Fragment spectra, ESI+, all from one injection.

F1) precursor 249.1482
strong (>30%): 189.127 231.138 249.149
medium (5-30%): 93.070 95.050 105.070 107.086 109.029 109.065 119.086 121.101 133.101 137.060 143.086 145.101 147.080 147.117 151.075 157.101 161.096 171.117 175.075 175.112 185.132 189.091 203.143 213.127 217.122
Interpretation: Likely formula C15H20O3 ([M+H]+, ion C15H21O3+). Class: Prenol lipids. Confidence 0.80. Retention time: 7.7 min.
Peak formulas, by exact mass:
- 249.149 = precursor
- 231.138 = C15H19O2+ (loss of H2O)
- 217.122 = C14H17O2+ (loss of CH4O)
- 213.127 = C15H17O+ (loss of 2 H2O)
- 203.143 = C14H19O+ (loss of CH2O2)
- 189.127 = C13H17O+ (loss of C2H4O2)
- 189.091 = C12H13O2+ (loss of C3H8O)
- 185.132 = C14H17+ (loss of CH2O2 + H2O)
- 175.112 = C12H15O+ (loss of C3H6O2)
- 175.075 = C11H11O2+ (loss of C4H10O)
- 171.117 = C13H15+ (loss of C2H6O3)
- 161.096 = C11H13O+ (loss of C4H8O2)
- 157.101 = C12H13+ (loss of C3H8O3)
- 151.075 = C9H11O2+ (loss of C6H10O)
- 147.117 = C11H15+ (loss of C4H6O3)
- 147.080 = C10H11O+ (loss of C5H10O2)
- 143.086 = C11H11+ (loss of C4H10O3)
- 137.060 = C8H9O2+ (loss of C7H12O)
- 119.086 = C9H11+ (loss of C6H10O3)
- 109.065 = C7H9O+ (loss of C8H12O2)
- 109.029 = C6H5O2+ (loss of C9H16O)
- 107.086 = C8H11+ (loss of C7H10O3)
- 105.070 = C8H9+ (loss of C7H12O3)
- 95.050 = C6H7O+ (loss of C9H14O2)
- 93.070 = C7H9+ (loss of C8H12O3)

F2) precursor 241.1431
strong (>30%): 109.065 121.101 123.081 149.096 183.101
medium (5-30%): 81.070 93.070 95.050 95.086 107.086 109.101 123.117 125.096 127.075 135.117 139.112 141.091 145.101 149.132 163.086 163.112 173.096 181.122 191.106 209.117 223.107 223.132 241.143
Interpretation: The ion is C13H21O4+. Confidence 1.00. Retention time: 7.7 min.
Peak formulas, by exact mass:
- 241.143 = precursor
- 223.132 = C13H19O3+ (loss of H2O)
- 209.117 = C12H17O3+ (loss of CH4O)
- 191.106 = C12H15O2+ (loss of CH6O2)
- 183.101 = C10H15O3+ (loss of C3H6O)
- 181.122 = C11H17O2+ (loss of C2H4O2)
- 173.096 = C12H13O+ (loss of CH8O3)
- 163.112 = C11H15O+ (loss of C2H6O3)
- 149.132 = C11H17+ (loss of C2H4O4)
- 149.096 = C10H13O+ (loss of C3H8O3)
- 141.091 = C8H13O2+ (loss of C5H8O2)
- 139.112 = C9H15O+ (loss of C4H6O3)
- 135.117 = C10H15+ (loss of C3H6O4)
- 127.075 = C7H11O2+ (loss of C6H10O2)
- 125.096 = C8H13O+ (loss of C5H8O3)
- 123.117 = C9H15+ (loss of C4H6O4)
- 109.101 = C8H13+ (loss of C5H8O4)
- 109.065 = C7H9O+ (loss of C6H12O3)
- 107.086 = C8H11+ (loss of C5H10O4)
- 95.086 = C7H11+ (loss of C6H10O4)
- 95.050 = C6H7O+ (loss of C7H14O3)
- 93.070 = C7H9+ (loss of C6H12O4)
- 81.070 = C6H9+ (loss of C7H12O4)

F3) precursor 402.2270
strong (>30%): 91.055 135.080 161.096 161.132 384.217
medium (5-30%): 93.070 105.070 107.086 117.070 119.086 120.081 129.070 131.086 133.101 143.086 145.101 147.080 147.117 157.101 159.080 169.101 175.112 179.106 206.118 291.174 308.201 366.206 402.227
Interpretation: The ion is C23H32NO5+. Confidence 0.97. Retention time: 7.7 min.
Peak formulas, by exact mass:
- 402.227 = precursor
- 384.217 = C23H30NO4+ (loss of H2O)
- 366.206 = C23H28NO3+ (loss of 2 H2O)
- 308.201 = C21H26NO+ (loss of C2H6O4)
- 291.174 = C21H23O+ (loss of C2H9NO4)
- 206.118 = C12H16NO2+ (loss of C11H16O3)
- 179.106 = C11H15O2+
- 175.112 = C12H15O+
- 169.101 = C13H13+
- 161.132 = C12H17+
- 161.096 = C11H13O+
- 159.080 = C11H11O+
- 157.101 = C12H13+
- 147.117 = C11H15+
- 147.080 = C10H11O+
- 143.086 = C11H11+
- 129.070 = C10H9+
- 120.081 = C8H10N+
- 119.086 = C9H11+
- 117.070 = C9H9+
- 107.086 = C8H11+
- 105.070 = C8H9+
- 93.070 = C7H9+
- 91.055 = C7H7+

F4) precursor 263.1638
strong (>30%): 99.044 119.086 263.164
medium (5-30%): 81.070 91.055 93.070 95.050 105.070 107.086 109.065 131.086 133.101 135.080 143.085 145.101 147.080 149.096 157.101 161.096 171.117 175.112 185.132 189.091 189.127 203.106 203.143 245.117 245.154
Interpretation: The ion is C16H23O3+. Confidence 1.00. Retention time: 7.8 min.
Peak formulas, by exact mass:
- 263.164 = precursor
- 245.154 = C16H21O2+ (loss of H2O)
- 203.143 = C14H19O+ (loss of C2H4O2)
- 203.106 = C13H15O2+ (loss of C3H8O)
- 189.127 = C13H17O+ (loss of C3H6O2)
- 189.091 = C12H13O2+ (loss of C4H10O)
- 185.132 = C14H17+ (loss of C2H6O3)
- 175.112 = C12H15O+ (loss of C4H8O2)
- 171.117 = C13H15+ (loss of C3H8O3)
- 161.096 = C11H13O+ (loss of C5H10O2)
- 157.101 = C12H13+ (loss of C4H10O3)
- 149.096 = C10H13O+ (loss of C6H10O2)
- 147.080 = C10H11O+ (loss of C6H12O2)
- 143.085 = C11H11+ (loss of C5H12O3)
- 119.086 = C9H11+ (loss of C7H12O3)
- 109.065 = C7H9O+ (loss of C9H14O2)
- 107.086 = C8H11+ (loss of C8H12O3)
- 105.070 = C8H9+ (loss of C8H14O3)
- 99.044 = C5H7O2+ (loss of C11H16O)
- 95.050 = C6H7O+ (loss of C10H16O2)
- 93.070 = C7H9+ (loss of C9H14O3)
- 91.055 = C7H7+ (loss of C9H16O3)
- 81.070 = C6H9+ (loss of C10H14O3)

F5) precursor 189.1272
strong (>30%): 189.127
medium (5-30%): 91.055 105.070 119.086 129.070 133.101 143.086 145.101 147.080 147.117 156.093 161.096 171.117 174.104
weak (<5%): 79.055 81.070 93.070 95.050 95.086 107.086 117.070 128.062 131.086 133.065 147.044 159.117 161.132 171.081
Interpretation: The ion is C13H17O+. Confidence 1.00. May be an in-source fragment of F1. Retention time: 7.8 min.
Peak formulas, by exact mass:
- 189.127 = precursor
- 174.104 = C12H14O+•
- 171.117 = C13H15+ (loss of H2O)
- 161.132 = C12H17+ (loss of CO)
- 161.096 = C11H13O+ (loss of C2H4)
- 159.117 = C12H15+ (loss of CH2O)
- 156.093 = C12H12+•
- 147.117 = C11H15+ (loss of C2H2O)
- 147.080 = C10H11O+ (loss of C3H6)
- 143.086 = C11H11+ (loss of C2H6O)
- 133.065 = C9H9O+ (loss of C4H8)
- 129.070 = C10H9+ (loss of C3H8O)
- 128.062 = C10H8+•
- 119.086 = C9H11+ (loss of C4H6O)
- 117.070 = C9H9+ (loss of C4H8O)
- 107.086 = C8H11+ (loss of C5H6O)
- 105.070 = C8H9+ (loss of C5H8O)
- 95.086 = C7H11+ (loss of C6H6O)
- 95.050 = C6H7O+ (loss of C7H10)
- 93.070 = C7H9+ (loss of C6H8O)
- 91.055 = C7H7+ (loss of C6H10O)
- 81.070 = C6H9+ (loss of C7H8O)
- 79.055 = C6H7+ (loss of C7H10O)

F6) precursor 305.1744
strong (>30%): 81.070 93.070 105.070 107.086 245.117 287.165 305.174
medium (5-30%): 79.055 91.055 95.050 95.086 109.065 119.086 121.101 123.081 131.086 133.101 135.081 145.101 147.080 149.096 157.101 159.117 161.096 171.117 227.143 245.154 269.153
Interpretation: The ion is C18H25O4+. Confidence 1.00. Retention time: 7.8 min.
Peak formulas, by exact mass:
- 305.174 = precursor
- 287.165 = C18H23O3+ (loss of H2O)
- 269.153 = C18H21O2+ (loss of 2 H2O)
- 245.154 = C16H21O2+ (loss of C2H4O2)
- 245.117 = C15H17O3+ (loss of C3H8O)
- 227.143 = C16H19O+ (loss of C2H6O3)
- 171.117 = C13H15+ (loss of C5H10O4)
- 161.096 = C11H13O+ (loss of C7H12O3)
- 159.117 = C12H15+ (loss of C6H10O4)
- 157.101 = C12H13+ (loss of C6H12O4)
- 149.096 = C10H13O+ (loss of C8H12O3)
- 147.080 = C10H11O+ (loss of C8H14O3)
- 119.086 = C9H11+ (loss of C9H14O4)
- 109.065 = C7H9O+ (loss of C11H16O3)
- 107.086 = C8H11+ (loss of C10H14O4)
- 105.070 = C8H9+
- 95.086 = C7H11+
- 95.050 = C6H7O+
- 93.070 = C7H9+
- 91.055 = C7H7+
- 81.070 = C6H9+
- 79.055 = C6H7+

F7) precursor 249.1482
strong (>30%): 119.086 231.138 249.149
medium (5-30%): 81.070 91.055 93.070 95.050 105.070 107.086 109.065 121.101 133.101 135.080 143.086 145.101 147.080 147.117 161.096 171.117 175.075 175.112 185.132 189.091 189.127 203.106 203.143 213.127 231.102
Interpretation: The ion is C15H21O3+. Confidence 1.00. Retention time: 7.8 min.
Peak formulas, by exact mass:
- 249.149 = precursor
- 231.138 = C15H19O2+ (loss of H2O)
- 213.127 = C15H17O+ (loss of 2 H2O)
- 203.143 = C14H19O+ (loss of CH2O2)
- 203.106 = C13H15O2+ (loss of C2H6O)
- 189.127 = C13H17O+ (loss of C2H4O2)
- 189.091 = C12H13O2+ (loss of C3H8O)
- 185.132 = C14H17+ (loss of CH2O2 + H2O)
- 175.112 = C12H15O+ (loss of C3H6O2)
- 175.075 = C11H11O2+ (loss of C4H10O)
- 171.117 = C13H15+ (loss of C2H6O3)
- 161.096 = C11H13O+ (loss of C4H8O2)
- 147.117 = C11H15+ (loss of C4H6O3)
- 147.080 = C10H11O+ (loss of C5H10O2)
- 143.086 = C11H11+ (loss of C4H10O3)
- 119.086 = C9H11+ (loss of C6H10O3)
- 109.065 = C7H9O+ (loss of C8H12O2)
- 107.086 = C8H11+ (loss of C7H10O3)
- 105.070 = C8H9+ (loss of C7H12O3)
- 95.050 = C6H7O+ (loss of C9H14O2)
- 93.070 = C7H9+ (loss of C8H12O3)
- 91.055 = C7H7+ (loss of C8H14O3)
- 81.070 = C6H9+ (loss of C9H12O3)

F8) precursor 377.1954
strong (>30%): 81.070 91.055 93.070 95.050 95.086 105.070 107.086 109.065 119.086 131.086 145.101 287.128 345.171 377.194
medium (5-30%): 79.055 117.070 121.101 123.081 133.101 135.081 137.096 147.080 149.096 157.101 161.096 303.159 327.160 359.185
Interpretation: The ion is C21H29O6+. Confidence 0.99. Retention time: 7.8 min.
Peak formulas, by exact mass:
- 377.194 = precursor
- 359.185 = C21H27O5+ (loss of H2O)
- 345.171 = C20H25O5+ (loss of CH4O)
- 327.160 = C20H23O4+ (loss of CH6O2)
- 303.159 = C18H23O4+ (loss of C3H6O2)
- 287.128 = C17H19O4+ (loss of C4H10O2)
- 161.096 = C11H13O+
- 157.101 = C12H13+
- 149.096 = C10H13O+
- 147.080 = C10H11O+
- 137.096 = C9H13O+
- 119.086 = C9H11+
- 117.070 = C9H9+
- 109.065 = C7H9O+
- 107.086 = C8H11+
- 105.070 = C8H9+
- 95.086 = C7H11+
- 95.050 = C6H7O+
- 93.070 = C7H9+
- 91.055 = C7H7+
- 81.070 = C6H9+
- 79.055 = C6H7+

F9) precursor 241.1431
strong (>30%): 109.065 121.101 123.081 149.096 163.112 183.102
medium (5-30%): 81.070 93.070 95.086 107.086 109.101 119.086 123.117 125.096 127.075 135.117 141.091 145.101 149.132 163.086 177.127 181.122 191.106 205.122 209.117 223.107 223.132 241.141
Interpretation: The ion is C13H21O4+. Confidence 1.00. Retention time: 7.8 min.
Peak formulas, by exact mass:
- 241.141 = precursor
- 209.117 = C12H17O3+ (loss of CH4O)
- 205.122 = C13H17O2+ (loss of 2 H2O)
- 191.106 = C12H15O2+ (loss of CH6O2)
- 183.102 = C10H15O3+ (loss of C3H6O)
- 181.122 = C11H17O2+ (loss of C2H4O2)
- 177.127 = C12H17O+ (loss of CH2O2 + H2O)
- 163.112 = C11H15O+ (loss of C2H6O3)
- 149.132 = C11H17+ (loss of C2H4O4)
- 149.096 = C10H13O+ (loss of C3H8O3)
- 141.091 = C8H13O2+ (loss of C5H8O2)
- 135.117 = C10H15+ (loss of C3H6O4)
- 127.075 = C7H11O2+ (loss of C6H10O2)
- 125.096 = C8H13O+ (loss of C5H8O3)
- 123.117 = C9H15+ (loss of C4H6O4)
- 119.086 = C9H11+ (loss of C4H10O4)
- 109.101 = C8H13+ (loss of C5H8O4)
- 109.065 = C7H9O+ (loss of C6H12O3)
- 107.086 = C8H11+ (loss of C5H10O4)
- 95.086 = C7H11+ (loss of C6H10O4)
- 93.070 = C7H9+ (loss of C6H12O4)
- 81.070 = C6H9+ (loss of C7H12O4)

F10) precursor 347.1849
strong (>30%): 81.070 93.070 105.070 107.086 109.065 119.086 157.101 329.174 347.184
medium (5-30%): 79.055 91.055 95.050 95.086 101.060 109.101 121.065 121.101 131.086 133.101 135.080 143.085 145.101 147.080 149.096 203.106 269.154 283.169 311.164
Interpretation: The ion is C20H27O5+. Confidence 1.00. Retention time: 7.9 min.
Peak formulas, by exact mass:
- 347.184 = precursor
- 329.174 = C20H25O4+ (loss of H2O)
- 311.164 = C20H23O3+ (loss of 2 H2O)
- 283.169 = C19H23O2+ (loss of CH2O2 + H2O)
- 269.154 = C18H21O2+ (loss of C2H6O3)
- 203.106 = C13H15O2+ (loss of C7H12O3)
- 157.101 = C12H13+ (loss of C8H14O5)
- 149.096 = C10H13O+ (loss of C10H14O4)
- 147.080 = C10H11O+
- 143.085 = C11H11+
- 121.065 = C8H9O+
- 119.086 = C9H11+
- 109.101 = C8H13+
- 109.065 = C7H9O+
- 107.086 = C8H11+
- 105.070 = C8H9+
- 101.060 = C5H9O2+
- 95.086 = C7H11+
- 95.050 = C6H7O+
- 93.070 = C7H9+
- 91.055 = C7H7+
- 81.070 = C6H9+
- 79.055 = C6H7+

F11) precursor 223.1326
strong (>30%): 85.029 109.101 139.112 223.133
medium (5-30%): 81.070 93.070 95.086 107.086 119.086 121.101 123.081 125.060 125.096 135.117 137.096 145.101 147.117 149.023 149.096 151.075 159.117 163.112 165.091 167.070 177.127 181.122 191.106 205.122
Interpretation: The ion is C13H19O3+. Confidence 1.00. Retention time: 7.9 min.
Peak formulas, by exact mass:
- 223.133 = precursor
- 205.122 = C13H17O2+ (loss of H2O)
- 191.106 = C12H15O2+ (loss of CH4O)
- 181.122 = C11H17O2+ (loss of C2H2O)
- 177.127 = C12H17O+ (loss of CH2O2)
- 167.070 = C9H11O3+ (loss of C4H8)
- 165.091 = C10H13O2+ (loss of C3H6O)
- 163.112 = C11H15O+ (loss of C2H4O2)
- 159.117 = C12H15+ (loss of CH2O2 + H2O)
- 151.075 = C9H11O2+ (loss of C4H8O)
- 149.096 = C10H13O+ (loss of C3H6O2)
- 147.117 = C11H15+ (loss of C2H4O3)
- 139.112 = C9H15O+ (loss of C4H4O2)
- 137.096 = C9H13O+ (loss of C4H6O2)
- 135.117 = C10H15+ (loss of C3H4O3)
- 125.096 = C8H13O+ (loss of C5H6O2)
- 125.060 = C7H9O2+ (loss of C6H10O)
- 119.086 = C9H11+ (loss of C4H8O3)
- 109.101 = C8H13+ (loss of C5H6O3)
- 107.086 = C8H11+ (loss of C5H8O3)
- 95.086 = C7H11+ (loss of C6H8O3)
- 93.070 = C7H9+ (loss of C6H10O3)
- 85.029 = C4H5O2+ (loss of C9H14O)
- 81.070 = C6H9+ (loss of C7H10O3)

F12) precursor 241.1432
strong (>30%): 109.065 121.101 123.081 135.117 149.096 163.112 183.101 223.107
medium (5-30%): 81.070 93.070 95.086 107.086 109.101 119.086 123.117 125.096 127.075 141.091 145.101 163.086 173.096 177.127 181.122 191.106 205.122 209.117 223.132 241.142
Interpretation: The ion is C13H21O4+. Confidence 1.00. Retention time: 7.9 min.
Peak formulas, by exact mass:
- 241.142 = precursor
- 209.117 = C12H17O3+ (loss of CH4O)
- 205.122 = C13H17O2+ (loss of 2 H2O)
- 191.106 = C12H15O2+ (loss of CH6O2)
- 183.101 = C10H15O3+ (loss of C3H6O)
- 181.122 = C11H17O2+ (loss of C2H4O2)
- 177.127 = C12H17O+ (loss of CH2O2 + H2O)
- 173.096 = C12H13O+ (loss of CH8O3)
- 163.112 = C11H15O+ (loss of C2H6O3)
- 149.096 = C10H13O+ (loss of C3H8O3)
- 141.091 = C8H13O2+ (loss of C5H8O2)
- 135.117 = C10H15+ (loss of C3H6O4)
- 127.075 = C7H11O2+ (loss of C6H10O2)
- 125.096 = C8H13O+ (loss of C5H8O3)
- 123.117 = C9H15+ (loss of C4H6O4)
- 119.086 = C9H11+ (loss of C4H10O4)
- 109.101 = C8H13+ (loss of C5H8O4)
- 109.065 = C7H9O+ (loss of C6H12O3)
- 107.086 = C8H11+ (loss of C5H10O4)
- 95.086 = C7H11+ (loss of C6H10O4)
- 93.070 = C7H9+ (loss of C6H12O4)
- 81.070 = C6H9+ (loss of C7H12O4)

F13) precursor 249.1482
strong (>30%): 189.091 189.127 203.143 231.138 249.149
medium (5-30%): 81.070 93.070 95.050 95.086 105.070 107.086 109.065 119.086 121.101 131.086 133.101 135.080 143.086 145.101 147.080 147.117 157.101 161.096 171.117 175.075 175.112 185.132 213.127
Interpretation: Likely formula C15H20O3 ([M+H]+, ion C15H21O3+). Confidence 0.80. Retention time: 7.9 min.
Peak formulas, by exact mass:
- 249.149 = precursor
- 231.138 = C15H19O2+ (loss of H2O)
- 213.127 = C15H17O+ (loss of 2 H2O)
- 203.143 = C14H19O+ (loss of CH2O2)
- 189.127 = C13H17O+ (loss of C2H4O2)
- 189.091 = C12H13O2+ (loss of C3H8O)
- 185.132 = C14H17+ (loss of CH2O2 + H2O)
- 175.112 = C12H15O+ (loss of C3H6O2)
- 175.075 = C11H11O2+ (loss of C4H10O)
- 171.117 = C13H15+ (loss of C2H6O3)
- 161.096 = C11H13O+ (loss of C4H8O2)
- 157.101 = C12H13+ (loss of C3H8O3)
- 147.117 = C11H15+ (loss of C4H6O3)
- 147.080 = C10H11O+ (loss of C5H10O2)
- 143.086 = C11H11+ (loss of C4H10O3)
- 119.086 = C9H11+ (loss of C6H10O3)
- 109.065 = C7H9O+ (loss of C8H12O2)
- 107.086 = C8H11+ (loss of C7H10O3)
- 105.070 = C8H9+ (loss of C7H12O3)
- 95.086 = C7H11+ (loss of C8H10O3)
- 95.050 = C6H7O+ (loss of C9H14O2)
- 93.070 = C7H9+ (loss of C8H12O3)
- 81.070 = C6H9+ (loss of C9H12O3)

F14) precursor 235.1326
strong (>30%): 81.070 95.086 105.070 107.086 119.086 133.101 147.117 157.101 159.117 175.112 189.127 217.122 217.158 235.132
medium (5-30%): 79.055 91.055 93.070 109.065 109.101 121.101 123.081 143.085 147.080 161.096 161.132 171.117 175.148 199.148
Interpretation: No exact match. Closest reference: 3a-hydroxy-3,5a,9-trimethyl-2H,3H,3aH,4H,5H,5aH,6H,7H,8H,9bH-naphtho[1,2-b]furan-2-one, CC1=C2C3OC(=O)C(C)C3(O)CCC2(C)CCC1 ([M+H]+ 251.1642), shifted by -16.0313 (-CH4). Likely C14H18O3, observed as [M+H]+. The scaffold is a hypothesis. Retention time: 8.0 min.
Peak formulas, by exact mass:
- 235.132 = precursor
- 217.122 = C14H17O2+ (loss of H2O)
- 189.127 = C13H17O+ (loss of CH2O2)
- 171.117 = C13H15+ (loss of CH2O2 + H2O)
- 161.132 = C12H17+ (loss of C2H2O3)
- 161.096 = C11H13O+ (loss of C3H6O2)
- 159.117 = C12H15+ (loss of C2H4O3)
- 157.101 = C12H13+ (loss of C2H6O3)
- 147.117 = C11H15+ (loss of C3H4O3)
- 147.080 = C10H11O+ (loss of C4H8O2)
- 143.085 = C11H11+ (loss of C3H8O3)
- 119.086 = C9H11+ (loss of C5H8O3)
- 109.101 = C8H13+ (loss of C6H6O3)
- 109.065 = C7H9O+ (loss of C7H10O2)
- 107.086 = C8H11+ (loss of C6H8O3)
- 105.070 = C8H9+ (loss of C6H10O3)
- 95.086 = C7H11+ (loss of C7H8O3)
- 93.070 = C7H9+ (loss of C7H10O3)
- 91.055 = C7H7+ (loss of C7H12O3)
- 81.070 = C6H9+ (loss of C8H10O3)
- 79.055 = C6H7+ (loss of C8H12O3)

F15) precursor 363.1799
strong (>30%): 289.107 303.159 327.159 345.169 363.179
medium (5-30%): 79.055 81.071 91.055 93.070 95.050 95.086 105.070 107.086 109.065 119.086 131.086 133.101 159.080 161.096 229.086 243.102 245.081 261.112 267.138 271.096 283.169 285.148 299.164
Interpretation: Likely formula C20H26O6 ([M+H]+, ion C20H27O6+). Confidence 0.84. Retention time: 8.0 min.
Peak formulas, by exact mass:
- 363.179 = precursor
- 345.169 = C20H25O5+ (loss of H2O)
- 327.159 = C20H23O4+ (loss of 2 H2O)
- 303.159 = C18H23O4+ (loss of C2H4O2)
- 299.164 = C19H23O3+ (loss of CH2O2 + H2O)
- 289.107 = C16H17O5+ (loss of C4H10O)
- 285.148 = C18H21O3+ (loss of C2H6O3)
- 283.169 = C19H23O2+ (loss of CH4O4)
- 267.138 = C18H19O2+ (loss of C2H8O4)
- 261.112 = C15H17O4+ (loss of C5H10O2)
- 245.081 = C14H13O4+ (loss of C6H14O2)
- 243.102 = C15H15O3+ (loss of C5H12O3)
- 229.086 = C14H13O3+ (loss of C6H14O3)
- 161.096 = C11H13O+
- 159.080 = C11H11O+
- 119.086 = C9H11+
- 109.065 = C7H9O+
- 107.086 = C8H11+
- 105.070 = C8H9+
- 95.086 = C7H11+
- 95.050 = C6H7O+
- 93.070 = C7H9+
- 91.055 = C7H7+
- 81.071 = C6H9+
- 79.055 = C6H7+

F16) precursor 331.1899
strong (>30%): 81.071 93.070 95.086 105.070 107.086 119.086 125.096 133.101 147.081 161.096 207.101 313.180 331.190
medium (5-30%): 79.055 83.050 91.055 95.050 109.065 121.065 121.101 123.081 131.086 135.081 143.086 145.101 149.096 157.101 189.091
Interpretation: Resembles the [M+H]+ spectrum of 4-Androsten-11beta-ol-3,17-dione (CC12CC(O)C3C(CCC4=CC(=O)CCC43C)C1CCC2=O, m/z 303.1955); the precursor differs by +CO. Likely C20H26O4, observed as [M+H]+. The formula is firmer than the structure. Retention time: 8.0 min.
Peak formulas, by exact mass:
- 331.190 = precursor
- 189.091 = C12H13O2+ (loss of C8H14O2)
- 161.096 = C11H13O+ (loss of C9H14O3)
- 157.101 = C12H13+ (loss of C8H14O4)
- 149.096 = C10H13O+ (loss of C10H14O3)
- 147.081 = C10H11O+ (loss of C10H16O3)
- 143.086 = C11H11+ (loss of C9H16O4)
- 121.065 = C8H9O+
- 119.086 = C9H11+
- 109.065 = C7H9O+
- 107.086 = C8H11+
- 105.070 = C8H9+
- 95.086 = C7H11+
- 95.050 = C6H7O+
- 93.070 = C7H9+
- 91.055 = C7H7+
- 83.050 = C5H7O+
- 81.071 = C6H9+
- 79.055 = C6H7+

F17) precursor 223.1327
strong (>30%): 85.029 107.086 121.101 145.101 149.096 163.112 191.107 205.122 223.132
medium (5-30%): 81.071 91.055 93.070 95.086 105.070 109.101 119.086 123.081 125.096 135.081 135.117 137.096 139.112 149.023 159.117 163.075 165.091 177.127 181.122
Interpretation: The ion is C13H19O3+. Confidence 1.00. Retention time: 8.0 min.
Peak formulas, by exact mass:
- 223.132 = precursor
- 205.122 = C13H17O2+ (loss of H2O)
- 191.107 = C12H15O2+ (loss of CH4O)
- 181.122 = C11H17O2+ (loss of C2H2O)
- 177.127 = C12H17O+ (loss of CH2O2)
- 165.091 = C10H13O2+ (loss of C3H6O)
- 163.112 = C11H15O+ (loss of C2H4O2)
- 163.075 = C10H11O2+ (loss of C3H8O)
- 159.117 = C12H15+ (loss of CH2O2 + H2O)
- 149.096 = C10H13O+ (loss of C3H6O2)
- 139.112 = C9H15O+ (loss of C4H4O2)
- 137.096 = C9H13O+ (loss of C4H6O2)
- 135.117 = C10H15+ (loss of C3H4O3)
- 125.096 = C8H13O+ (loss of C5H6O2)
- 119.086 = C9H11+ (loss of C4H8O3)
- 109.101 = C8H13+ (loss of C5H6O3)
- 107.086 = C8H11+ (loss of C5H8O3)
- 105.070 = C8H9+ (loss of C5H10O3)
- 95.086 = C7H11+ (loss of C6H8O3)
- 93.070 = C7H9+ (loss of C6H10O3)
- 91.055 = C7H7+ (loss of C6H12O3)
- 85.029 = C4H5O2+ (loss of C9H14O)
- 81.071 = C6H9+ (loss of C7H10O3)

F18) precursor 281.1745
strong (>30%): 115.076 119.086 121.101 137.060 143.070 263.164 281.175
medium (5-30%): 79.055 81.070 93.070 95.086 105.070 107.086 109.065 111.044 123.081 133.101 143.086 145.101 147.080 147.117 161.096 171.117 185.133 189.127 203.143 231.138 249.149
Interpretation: Likely formula C16H24O4 ([M+H]+, ion C16H25O4+). Confidence 0.78. Retention time: 8.0 min.
Possible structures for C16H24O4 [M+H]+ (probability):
- 0.10 CC1CCCC=CC2CC(O)CC2C(O)C=CC(=O)O1
- 0.90 something else
Peak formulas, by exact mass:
- 281.175 = precursor
- 263.164 = C16H23O3+ (loss of H2O)
- 249.149 = C15H21O3+ (loss of CH4O)
- 231.138 = C15H19O2+ (loss of CH6O2)
- 203.143 = C14H19O+ (loss of C2H6O3)
- 189.127 = C13H17O+ (loss of C3H8O3)
- 185.133 = C14H17+ (loss of C2H8O4)
- 171.117 = C13H15+ (loss of C3H10O4)
- 161.096 = C11H13O+ (loss of C5H12O3)
- 147.117 = C11H15+ (loss of C5H10O4)
- 147.080 = C10H11O+ (loss of C6H14O3)
- 143.086 = C11H11+ (loss of C5H14O4)
- 143.070 = C7H11O3+ (loss of C9H14O)
- 137.060 = C8H9O2+ (loss of C8H16O2)
- 119.086 = C9H11+ (loss of C7H14O4)
- 115.076 = C6H11O2+ (loss of C10H14O2)
- 111.044 = C6H7O2+ (loss of C10H18O2)
- 109.065 = C7H9O+ (loss of C9H16O3)
- 107.086 = C8H11+ (loss of C8H14O4)
- 105.070 = C8H9+ (loss of C8H16O4)
- 95.086 = C7H11+ (loss of C9H14O4)
- 93.070 = C7H9+ (loss of C9H16O4)
- 81.070 = C6H9+
- 79.055 = C6H7+

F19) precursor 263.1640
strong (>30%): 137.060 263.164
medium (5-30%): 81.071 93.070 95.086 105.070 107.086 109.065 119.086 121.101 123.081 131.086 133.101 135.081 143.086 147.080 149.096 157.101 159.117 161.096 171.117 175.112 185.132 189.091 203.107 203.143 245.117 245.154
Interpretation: The ion is C16H23O3+. Confidence 1.00. Retention time: 8.0 min.
Peak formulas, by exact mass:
- 263.164 = precursor
- 245.154 = C16H21O2+ (loss of H2O)
- 203.143 = C14H19O+ (loss of C2H4O2)
- 203.107 = C13H15O2+ (loss of C3H8O)
- 189.091 = C12H13O2+ (loss of C4H10O)
- 185.132 = C14H17+ (loss of C2H6O3)
- 175.112 = C12H15O+ (loss of C4H8O2)
- 171.117 = C13H15+ (loss of C3H8O3)
- 161.096 = C11H13O+ (loss of C5H10O2)
- 159.117 = C12H15+ (loss of C4H8O3)
- 157.101 = C12H13+ (loss of C4H10O3)
- 149.096 = C10H13O+ (loss of C6H10O2)
- 147.080 = C10H11O+ (loss of C6H12O2)
- 143.086 = C11H11+ (loss of C5H12O3)
- 137.060 = C8H9O2+ (loss of C8H14O)
- 119.086 = C9H11+ (loss of C7H12O3)
- 109.065 = C7H9O+ (loss of C9H14O2)
- 107.086 = C8H11+ (loss of C8H12O3)
- 105.070 = C8H9+ (loss of C8H14O3)
- 95.086 = C7H11+ (loss of C9H12O3)
- 93.070 = C7H9+ (loss of C9H14O3)
- 81.071 = C6H9+ (loss of C10H14O3)

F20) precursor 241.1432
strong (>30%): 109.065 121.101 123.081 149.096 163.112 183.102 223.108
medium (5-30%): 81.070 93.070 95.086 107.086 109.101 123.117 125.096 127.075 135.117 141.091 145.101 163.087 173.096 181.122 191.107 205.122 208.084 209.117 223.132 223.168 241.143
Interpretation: The ion is C13H21O4+. Confidence 1.00. Retention time: 8.0 min.
Peak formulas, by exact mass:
- 241.143 = precursor
- 223.132 = C13H19O3+ (loss of H2O)
- 209.117 = C12H17O3+ (loss of CH4O)
- 205.122 = C13H17O2+ (loss of 2 H2O)
- 191.107 = C12H15O2+ (loss of CH6O2)
- 183.102 = C10H15O3+ (loss of C3H6O)
- 181.122 = C11H17O2+ (loss of C2H4O2)
- 173.096 = C12H13O+ (loss of CH8O3)
- 163.112 = C11H15O+ (loss of C2H6O3)
- 149.096 = C10H13O+ (loss of C3H8O3)
- 141.091 = C8H13O2+ (loss of C5H8O2)
- 135.117 = C10H15+ (loss of C3H6O4)
- 127.075 = C7H11O2+ (loss of C6H10O2)
- 125.096 = C8H13O+ (loss of C5H8O3)
- 123.117 = C9H15+ (loss of C4H6O4)
- 109.101 = C8H13+ (loss of C5H8O4)
- 109.065 = C7H9O+ (loss of C6H12O3)
- 107.086 = C8H11+ (loss of C5H10O4)
- 95.086 = C7H11+ (loss of C6H10O4)
- 93.070 = C7H9+ (loss of C6H12O4)
- 81.070 = C6H9+ (loss of C7H12O4)

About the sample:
Source given for the study: environmental samples
Instrument: Q Exactive
Study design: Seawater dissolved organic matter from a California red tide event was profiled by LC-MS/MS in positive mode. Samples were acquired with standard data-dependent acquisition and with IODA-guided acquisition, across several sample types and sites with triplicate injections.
Method: IODA acquisition, positive mode
Material: seawater dissolved organic matter
Project: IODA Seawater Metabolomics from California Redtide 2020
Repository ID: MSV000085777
